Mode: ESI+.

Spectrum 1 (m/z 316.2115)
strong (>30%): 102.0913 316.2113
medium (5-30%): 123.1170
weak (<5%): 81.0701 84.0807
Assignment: C16H30NO5+; most likely C16H29NO5 as [M+H]+. No structure assigned. Likely class: Fatty Acyls. (p = 0.90). Retention 1.9 min.
Fragment ions: 81.0701 C6H9+; 102.0913 C5H12NO+; 123.1170 C9H15+; 316.2113 C16H30NO5+ (precursor)
Possible structures for C16H29NO5 [M+H]+ (probability): COC(=O)CCC(=O)OCCN1C(C)(C)CC(O)CC1(C)C (11%); CC1(C)CC(OC(=O)CCCC(=O)O)CC(C)(C)N1CCO (in silico) (3%); COC(=O)CCC(=O)OC1CC(C)(C)N(CCO)C(C)(C)C1 (in silico) (3%); something else (83%)

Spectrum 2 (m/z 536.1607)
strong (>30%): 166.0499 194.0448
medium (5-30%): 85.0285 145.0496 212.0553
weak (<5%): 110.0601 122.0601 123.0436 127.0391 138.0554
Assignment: Ion formula C21H30NO15+; adduct and structure open. Likely class: Benzoxazines. (p = 1.00). Retention 1.9 min.
Fragment ions: 85.0285 C4H5O2+; 110.0601 C6H8NO+; 145.0496 C6H9O4+; 166.0499 C8H8NO3+; 194.0448 C9H8NO4+; 212.0553 C9H10NO5+

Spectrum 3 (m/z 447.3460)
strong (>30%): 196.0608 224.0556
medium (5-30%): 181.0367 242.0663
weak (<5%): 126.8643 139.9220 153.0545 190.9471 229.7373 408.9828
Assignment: Unknown. Retention 2.0 min.

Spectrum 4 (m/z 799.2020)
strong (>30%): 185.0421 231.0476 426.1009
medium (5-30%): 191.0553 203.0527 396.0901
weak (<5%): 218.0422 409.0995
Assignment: Unassigned. Retention 2.1 min.

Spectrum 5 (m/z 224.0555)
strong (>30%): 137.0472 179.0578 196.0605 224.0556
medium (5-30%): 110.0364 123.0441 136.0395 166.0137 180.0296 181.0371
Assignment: Ion formula C10H10NO5+; adduct and structure open. (p = 1.00). Retention 2.1 min.
Fragment ions: 110.0364 C6H6O2+•; 123.0441 C7H7O2+; 136.0395 C7H6NO2+; 137.0472 C7H7NO2+•; 166.0137 C7H4NO4+; 179.0578 C9H9NO3+•; 180.0296 C8H6NO4+; 181.0371 C8H7NO4+•; 196.0605 C9H10NO4+; 224.0556 C10H10NO5+ (precursor)

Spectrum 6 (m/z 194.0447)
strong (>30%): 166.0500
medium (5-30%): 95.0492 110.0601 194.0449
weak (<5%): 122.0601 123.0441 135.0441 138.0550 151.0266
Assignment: Ion formula C9H8NO4+; adduct and structure open. (p = 1.00). Retention 2.1 min.
Fragment ions: 95.0492 C6H7O+; 110.0601 C6H8NO+; 122.0601 C7H8NO+; 123.0441 C7H7O2+; 138.0550 C7H8NO2+; 166.0500 C8H8NO3+; 194.0449 C9H8NO4+ (precursor)

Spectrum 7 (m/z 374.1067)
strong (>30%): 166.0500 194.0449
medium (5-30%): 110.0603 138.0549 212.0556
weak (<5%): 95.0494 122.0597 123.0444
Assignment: Level 3: C15H19NO10 | [M+H]+ | DIMBOA + O-Hex or isomer | COc1ccc2c(c1)OC(OC1OC(CO)C(O)C(O)C1O)C(=O)N2O. (Organic oxygen compounds > Organooxygen compounds). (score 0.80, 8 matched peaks). Retention 2.2 min.
Fragment ions: 95.0494 C6H7O+; 110.0603 C6H8NO+; 122.0597 C7H8NO+; 138.0549 C7H8NO2+; 166.0500 C8H8NO3+; 194.0449 C9H8NO4+; 212.0556 C9H10NO5+

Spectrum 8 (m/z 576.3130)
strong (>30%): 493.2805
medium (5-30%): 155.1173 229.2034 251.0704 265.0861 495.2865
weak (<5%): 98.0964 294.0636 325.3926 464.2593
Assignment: Unassigned. Retention 2.2 min.

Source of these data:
Organism or sample type: Zea mays, Bacillus subtilis
Instrument: Q-Exactive
Preparation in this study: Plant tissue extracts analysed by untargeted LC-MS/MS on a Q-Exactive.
Time: time point T1
Material: root
Data set: Corn Time Laps II
